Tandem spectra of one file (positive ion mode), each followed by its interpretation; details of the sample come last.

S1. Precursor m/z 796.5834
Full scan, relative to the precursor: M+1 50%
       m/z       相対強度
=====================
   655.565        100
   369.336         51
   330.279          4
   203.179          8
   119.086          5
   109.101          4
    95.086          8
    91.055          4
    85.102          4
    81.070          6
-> Lipid: PE 40:4 (C45H82NO8P, [M+H]+). Eluted at 677 s. Energy setting: 25.
Peak assignments: 81.070 C6H9+; 85.102 C6H13+; 91.055 C7H7+; 95.086 C7H11+; 109.101 C8H13+; 119.086 C9H11+; 203.179 C15H23+; 330.279 C22H36NO+; 369.336 C23H45O3+; 655.565 C43H75O4+

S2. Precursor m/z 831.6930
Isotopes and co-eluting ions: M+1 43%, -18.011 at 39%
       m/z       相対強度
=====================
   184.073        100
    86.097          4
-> Ion formula C47H96N2O7P+; adduct and structure open. Another ion of the same compound would help confirm this. Estimated probability 0.90. Eluted at 680 s. Energy setting: 25.
Peak assignments: 86.097 C5H12N+; 184.073 C5H15NO4P+

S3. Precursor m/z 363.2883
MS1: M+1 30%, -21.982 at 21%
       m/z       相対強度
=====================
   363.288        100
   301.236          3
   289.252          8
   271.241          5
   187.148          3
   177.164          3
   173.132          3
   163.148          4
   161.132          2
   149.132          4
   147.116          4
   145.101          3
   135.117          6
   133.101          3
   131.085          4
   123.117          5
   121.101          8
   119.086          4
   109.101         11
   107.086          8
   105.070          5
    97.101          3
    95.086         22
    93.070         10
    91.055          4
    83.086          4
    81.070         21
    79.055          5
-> Ion formula C23H39O3+; adduct and structure open. Likely class: Glycerolipids. Estimated probability 1.00. Eluted at 680 s. Energy setting: 25.
Peak assignments: 79.055 C6H7+; 81.070 C6H9+; 83.086 C6H11+; 91.055 C7H7+; 93.070 C7H9+; 95.086 C7H11+; 97.101 C7H13+; 105.070 C8H9+; 107.086 C8H11+; 109.101 C8H13+; 119.086 C9H11+; 121.101 C9H13+; 123.117 C9H15+; 131.085 C10H11+; 133.101 C10H13+; 135.117 C10H15+; 145.101 C11H13+; 147.116 C11H15+; 149.132 C11H17+; 161.132 C12H17+; 163.148 C12H19+; 177.164 C13H21+; 187.148 C14H19+; 271.241 C20H31+; 289.252 C20H33O+; 363.288 C23H39O3+ (precursor)

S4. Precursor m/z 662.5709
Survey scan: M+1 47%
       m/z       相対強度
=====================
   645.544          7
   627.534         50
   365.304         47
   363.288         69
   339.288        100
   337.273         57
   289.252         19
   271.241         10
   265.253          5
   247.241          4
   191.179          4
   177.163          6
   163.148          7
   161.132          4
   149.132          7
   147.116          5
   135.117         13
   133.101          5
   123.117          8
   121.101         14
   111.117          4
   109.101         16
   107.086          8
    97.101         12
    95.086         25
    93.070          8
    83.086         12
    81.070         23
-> Lipid: DG 38:4 (C41H72O5, [M+NH4]+). Eluted at 680 s. Energy setting: 25.
Peak assignments: 81.070 C6H9+; 83.086 C6H11+; 93.070 C7H9+; 95.086 C7H11+; 97.101 C7H13+; 107.086 C8H11+; 109.101 C8H13+; 111.117 C8H15+; 121.101 C9H13+; 123.117 C9H15+; 133.101 C10H13+; 135.117 C10H15+; 147.116 C11H15+; 149.132 C11H17+; 161.132 C12H17+; 163.148 C12H19+; 177.163 C13H21+; 191.179 C14H23+; 247.241 C18H31+; 265.253 C18H33O+; 271.241 C20H31+; 337.273 C21H37O3+; 363.288 C23H39O3+; 365.304 C23H41O3+; 627.534 C41H71O4+; 645.544 C41H73O5+

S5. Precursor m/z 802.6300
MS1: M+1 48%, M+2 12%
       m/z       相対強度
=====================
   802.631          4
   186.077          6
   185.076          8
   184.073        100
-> PC 37:1, C45H88NO8P, [M+H]+; phosphatidylcholine by its class-specific fragments. Eluted at 681 s. Energy setting: 25.
Peak assignments: 184.073 C5H15NO4P+; 186.077 C8H12NO4+; 802.631 C45H89NO8P+ (precursor)

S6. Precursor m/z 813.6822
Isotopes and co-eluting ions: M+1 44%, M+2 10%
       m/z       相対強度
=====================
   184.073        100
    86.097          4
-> Lipid: SM 42:2;O2 (C47H93N2O6P, [M+H]+). Eluted at 681 s. Energy setting: 25.
Peak assignments: 86.097 C5H12N+; 184.073 C5H15NO4P+

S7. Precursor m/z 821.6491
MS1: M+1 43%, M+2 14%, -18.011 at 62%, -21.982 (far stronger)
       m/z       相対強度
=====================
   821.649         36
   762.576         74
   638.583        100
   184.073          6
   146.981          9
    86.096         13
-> Ion C46H91N2NaO6P+, likely [M+Na]+ of C46H91N2O6P; structure open. Likely class: Sphingolipids. Estimated probability 0.98. Eluted at 681 s. Energy setting: 25.
Peak assignments: 86.096 C5H12N+; 146.981 C2H5NaO4P+; 638.583 C41H77NNaO2+; 762.576 C43H82NNaO6P+; 821.649 C46H91N2NaO6P+ (precursor)

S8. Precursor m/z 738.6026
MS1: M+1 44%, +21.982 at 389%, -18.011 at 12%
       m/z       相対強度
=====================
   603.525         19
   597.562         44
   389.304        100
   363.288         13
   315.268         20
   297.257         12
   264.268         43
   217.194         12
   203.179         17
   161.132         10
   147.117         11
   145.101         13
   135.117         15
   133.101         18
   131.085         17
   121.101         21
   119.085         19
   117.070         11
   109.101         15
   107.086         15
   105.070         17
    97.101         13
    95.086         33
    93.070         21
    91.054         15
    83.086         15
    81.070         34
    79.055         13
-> Level 3: DG 22:4_22:4 | C47H76O5 | [M+NH4]+. Eluted at 681 s. Energy setting: 25.
Peak assignments: 79.055 C6H7+; 81.070 C6H9+; 83.086 C6H11+; 91.054 C7H7+; 93.070 C7H9+; 95.086 C7H11+; 97.101 C7H13+; 105.070 C8H9+; 107.086 C8H11+; 109.101 C8H13+; 117.070 C9H9+; 119.085 C9H11+; 121.101 C9H13+; 131.085 C10H11+; 133.101 C10H13+; 135.117 C10H15+; 145.101 C11H13+; 147.117 C11H15+; 161.132 C12H17+; 203.179 C15H23+; 297.257 C22H33+; 315.268 C22H35O+; 389.304 C25H41O3+; 597.562 C41H73O2+; 603.525 C38H69NO4+•

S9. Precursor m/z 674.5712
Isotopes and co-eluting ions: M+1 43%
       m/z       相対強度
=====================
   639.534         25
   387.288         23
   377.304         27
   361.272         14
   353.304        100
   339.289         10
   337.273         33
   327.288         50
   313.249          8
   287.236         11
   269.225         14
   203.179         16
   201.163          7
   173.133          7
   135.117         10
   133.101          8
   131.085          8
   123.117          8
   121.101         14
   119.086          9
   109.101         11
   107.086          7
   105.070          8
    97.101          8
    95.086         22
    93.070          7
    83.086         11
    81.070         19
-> diacylglycerol; DG 39:5; C42H72O5; [M+NH4]+. Only the total of carbons and double bonds is known. Eluted at 682 s. Energy setting: 25.
Peak assignments: 81.070 C6H9+; 83.086 C6H11+; 93.070 C7H9+; 95.086 C7H11+; 97.101 C7H13+; 105.070 C8H9+; 107.086 C8H11+; 109.101 C8H13+; 119.086 C9H11+; 121.101 C9H13+; 123.117 C9H15+; 131.085 C10H11+; 133.101 C10H13+; 135.117 C10H15+; 173.133 C13H17+; 201.163 C15H21+; 203.179 C15H23+; 287.236 C20H31O+; 339.289 C21H39O3+; 353.304 C22H41O3+; 377.304 C24H41O3+; 387.288 C25H39O3+; 639.534 C42H71O4+

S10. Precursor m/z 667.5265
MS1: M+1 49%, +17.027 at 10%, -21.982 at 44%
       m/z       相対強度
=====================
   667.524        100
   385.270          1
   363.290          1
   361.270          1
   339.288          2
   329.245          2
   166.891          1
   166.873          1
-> No annotation. Eluted at 682 s. Energy setting: 25.

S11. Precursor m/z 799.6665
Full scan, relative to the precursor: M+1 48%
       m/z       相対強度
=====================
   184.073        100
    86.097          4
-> Lipid SM 41:2;O2 (C46H91N2O6P, [M+H]+); chains and positions are not fixed. Estimated probability 0.97. Eluted at 684 s. Energy setting: 25.
Peak assignments: 86.097 C5H12N+; 184.073 C5H15NO4P+

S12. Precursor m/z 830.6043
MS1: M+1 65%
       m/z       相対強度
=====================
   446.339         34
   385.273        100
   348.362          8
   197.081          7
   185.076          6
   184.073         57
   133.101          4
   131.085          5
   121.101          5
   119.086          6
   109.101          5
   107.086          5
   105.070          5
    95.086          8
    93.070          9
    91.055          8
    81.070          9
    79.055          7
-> Ion formula C49H85NO7P+; adduct and structure open. Likely class: Glycerophospholipids. Estimated probability 0.99. Eluted at 684 s. Energy setting: 25.
Peak assignments: 79.055 C6H7+; 81.070 C6H9+; 91.055 C7H7+; 93.070 C7H9+; 95.086 C7H11+; 105.070 C8H9+; 107.086 C8H11+; 109.101 C8H13+; 119.086 C9H11+; 121.101 C9H13+; 131.085 C10H11+; 133.101 C10H13+; 184.073 C5H15NO4P+; 197.081 C10H13O4+; 348.362 C24H46N+; 446.339 C24H49NO4P+

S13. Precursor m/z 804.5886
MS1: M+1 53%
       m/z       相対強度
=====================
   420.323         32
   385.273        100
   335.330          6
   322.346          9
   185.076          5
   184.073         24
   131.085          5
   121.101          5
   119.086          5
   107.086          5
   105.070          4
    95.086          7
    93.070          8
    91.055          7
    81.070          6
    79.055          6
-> Level 3: C47H82NO7P | [M+H]+ | PE O-42:7 or isomer. Only the total of carbons and double bonds is known. Class: ether phosphatidylethanolamine. Eluted at 685 s. Energy setting: 25.
Peak assignments: 91.055 C7H7+; 93.070 C7H9+; 95.086 C7H11+; 105.070 C8H9+; 107.086 C8H11+; 119.086 C9H11+; 121.101 C9H13+; 131.085 C10H11+; 184.073 C5H15NO4P+; 322.346 C22H44N+; 420.323 C22H47NO4P+

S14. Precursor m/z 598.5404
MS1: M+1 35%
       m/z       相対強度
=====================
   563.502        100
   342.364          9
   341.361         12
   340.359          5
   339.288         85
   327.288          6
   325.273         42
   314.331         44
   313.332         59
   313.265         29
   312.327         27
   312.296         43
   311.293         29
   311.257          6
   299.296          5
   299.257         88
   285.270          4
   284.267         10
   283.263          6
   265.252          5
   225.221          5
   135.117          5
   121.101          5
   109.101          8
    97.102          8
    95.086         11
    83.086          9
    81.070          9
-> Ion formula C36H72NO5+; adduct and structure open. Likely class: Glycerolipids. Estimated probability 0.99. Eluted at 686 s. Energy setting: 25.
Peak assignments: 81.070 C6H9+; 83.086 C6H11+; 95.086 C7H11+; 97.102 C7H13+; 109.101 C8H13+; 121.101 C9H13+; 135.117 C10H15+; 225.221 C15H29O+; 265.252 C18H33O+; 283.263 C18H35O2+; 299.257 C18H35O3+; 299.296 C19H39O2+; 312.327 C20H42NO+; 325.273 C20H37O3+; 339.288 C21H39O3+; 340.359 C22H46NO+; 563.502 C36H67O4+

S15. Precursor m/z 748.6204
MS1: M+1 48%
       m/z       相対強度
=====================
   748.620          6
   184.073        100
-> Ion C42H87NO7P+, likely [M+H]+ of C42H86NO7P; structure open. Likely class: Glycerophospholipids. Estimated probability 1.00. Eluted at 686 s. Energy setting: 25.
Peak assignments: 184.073 C5H15NO4P+; 748.620 C42H87NO7P+ (precursor)

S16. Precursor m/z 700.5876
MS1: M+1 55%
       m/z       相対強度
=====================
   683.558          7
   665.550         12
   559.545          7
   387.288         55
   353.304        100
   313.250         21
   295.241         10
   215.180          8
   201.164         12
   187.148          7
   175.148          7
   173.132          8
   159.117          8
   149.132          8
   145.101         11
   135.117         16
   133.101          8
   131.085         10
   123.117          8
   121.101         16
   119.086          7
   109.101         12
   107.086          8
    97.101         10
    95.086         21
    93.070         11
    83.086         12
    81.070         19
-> Fragments are those of a diacylglycerol. Mass fits DG 19:1_22:5, C44H74O5, as [M+NH4]+. Eluted at 687 s. Energy setting: 25.
Peak assignments: 81.070 C6H9+; 83.086 C6H11+; 93.070 C7H9+; 95.086 C7H11+; 97.101 C7H13+; 107.086 C8H11+; 109.101 C8H13+; 119.086 C9H11+; 121.101 C9H13+; 123.117 C9H15+; 131.085 C10H11+; 133.101 C10H13+; 135.117 C10H15+; 145.101 C11H13+; 149.132 C11H17+; 159.117 C12H15+; 173.132 C13H17+; 175.148 C13H19+; 187.148 C14H19+; 201.164 C15H21+; 215.180 C16H23+; 295.241 C22H31+; 353.304 C22H41O3+; 387.288 C25H39O3+; 559.545 C38H71O2+; 665.550 C44H73O4+

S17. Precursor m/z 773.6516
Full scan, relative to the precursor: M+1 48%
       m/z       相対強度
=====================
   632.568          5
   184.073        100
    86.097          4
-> Lipid SM 39:1;O2 (C44H89N2O6P, [M+H]+); chains and positions are not fixed. Estimated probability 0.97. Eluted at 687 s. Energy setting: 25.
Peak assignments: 86.097 C5H12N+; 184.073 C5H15NO4P+

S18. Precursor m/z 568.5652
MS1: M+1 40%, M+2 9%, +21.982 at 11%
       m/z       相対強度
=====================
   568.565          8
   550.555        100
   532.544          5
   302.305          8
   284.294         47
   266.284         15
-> Lipid Cer 36:0;O2 (C36H73NO3, [M+H]+), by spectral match. Sum composition; the individual chains are not resolved. Class: ceramide. Eluted at 688 s. Energy setting: 25.
Peak assignments: 266.284 C18H36N+; 284.294 C18H38NO+; 302.305 C18H40NO2+; 550.555 C36H72NO2+; 568.565 C36H74NO3+ (precursor)

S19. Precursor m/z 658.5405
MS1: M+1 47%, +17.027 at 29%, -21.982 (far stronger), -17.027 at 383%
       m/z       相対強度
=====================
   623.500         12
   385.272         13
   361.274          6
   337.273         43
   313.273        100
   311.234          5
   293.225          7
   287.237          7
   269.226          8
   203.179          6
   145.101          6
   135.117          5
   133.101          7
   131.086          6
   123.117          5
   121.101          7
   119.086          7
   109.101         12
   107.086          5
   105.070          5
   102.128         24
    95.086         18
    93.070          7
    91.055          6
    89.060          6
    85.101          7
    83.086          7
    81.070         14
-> Ion formula C41H72NO5+; adduct and structure open. Likely class: Glycerolipids. Estimated probability 1.00. Eluted at 691 s. Energy setting: 25.
Peak assignments: 81.070 C6H9+; 83.086 C6H11+; 85.101 C6H13+; 91.055 C7H7+; 93.070 C7H9+; 95.086 C7H11+; 105.070 C8H9+; 107.086 C8H11+; 109.101 C8H13+; 119.086 C9H11+; 121.101 C9H13+; 123.117 C9H15+; 131.086 C10H11+; 133.101 C10H13+; 135.117 C10H15+; 145.101 C11H13+; 203.179 C15H23+; 269.226 C20H29+; 287.237 C20H31O+; 313.273 C19H37O3+; 337.273 C21H37O3+; 361.274 C23H37O3+

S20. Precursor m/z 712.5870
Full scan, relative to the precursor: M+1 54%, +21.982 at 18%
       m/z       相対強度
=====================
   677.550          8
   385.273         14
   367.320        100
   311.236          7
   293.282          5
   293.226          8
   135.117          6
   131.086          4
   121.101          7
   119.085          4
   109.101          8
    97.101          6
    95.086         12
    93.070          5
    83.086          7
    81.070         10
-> DG 20:1_22:6, C45H74O5, [M+NH4]+; diacylglycerol by its class-specific fragments. Eluted at 692 s. Energy setting: 25.
Peak assignments: 81.070 C6H9+; 83.086 C6H11+; 93.070 C7H9+; 95.086 C7H11+; 97.101 C7H13+; 109.101 C8H13+; 119.085 C9H11+; 121.101 C9H13+; 131.086 C10H11+; 135.117 C10H15+; 293.226 C22H29+; 311.236 C22H31O+; 367.320 C23H43O3+; 385.273 C25H37O3+; 677.550 C45H73O4+

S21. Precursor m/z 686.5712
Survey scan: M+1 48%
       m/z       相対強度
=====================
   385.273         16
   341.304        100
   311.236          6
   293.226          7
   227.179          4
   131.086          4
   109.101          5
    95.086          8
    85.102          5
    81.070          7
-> diacylglycerol; DG 18:0_22:6; C43H72O5; [M+NH4]+. Double-bond positions are not determined. Eluted at 694 s. Energy setting: 25.
Peak assignments: 81.070 C6H9+; 85.102 C6H13+; 95.086 C7H11+; 109.101 C8H13+; 131.086 C10H11+; 227.179 C17H23+; 293.226 C22H29+; 311.236 C22H31O+; 341.304 C21H41O3+; 385.273 C25H37O3+

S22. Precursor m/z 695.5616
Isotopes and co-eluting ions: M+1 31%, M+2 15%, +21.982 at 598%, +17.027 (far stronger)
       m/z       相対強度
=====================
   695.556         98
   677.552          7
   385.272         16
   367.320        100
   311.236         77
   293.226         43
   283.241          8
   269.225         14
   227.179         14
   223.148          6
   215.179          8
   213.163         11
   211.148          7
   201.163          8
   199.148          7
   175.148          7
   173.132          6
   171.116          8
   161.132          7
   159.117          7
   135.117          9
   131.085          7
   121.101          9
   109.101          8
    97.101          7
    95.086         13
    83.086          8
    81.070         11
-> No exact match. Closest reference: DG 40:6 ([M+H]+ 669.5453), shifted by +26.0157 (+C2H2). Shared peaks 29, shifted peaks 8. Formula C45H74O5, [M+H]+. Suggests C2H2 more (two carbons and a double bond). The link is tentative. Eluted at 695 s. Energy setting: 25.
Peak assignments: 95.086 C7H11+; 97.101 C7H13+; 109.101 C8H13+; 121.101 C9H13+; 131.085 C10H11+; 135.117 C10H15+; 159.117 C12H15+; 161.132 C12H17+; 171.116 C13H15+; 173.132 C13H17+; 175.148 C13H19+; 199.148 C15H19+; 201.163 C15H21+; 211.148 C16H19+; 213.163 C16H21+; 215.179 C16H23+; 223.148 C17H19+; 227.179 C17H23+; 293.226 C22H29+; 311.236 C22H31O+; 367.320 C23H43O3+; 677.552 C45H73O4+; 695.556 C45H75O5+ (precursor)

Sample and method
Organism: Mus musculus
MS platform: Thermo Q Exactive Plus Orbitrap
Genotype: wild type
Material: liver
Method: positive mode, reversed phase C18
Treatment: 24 h fasting, no NAC
This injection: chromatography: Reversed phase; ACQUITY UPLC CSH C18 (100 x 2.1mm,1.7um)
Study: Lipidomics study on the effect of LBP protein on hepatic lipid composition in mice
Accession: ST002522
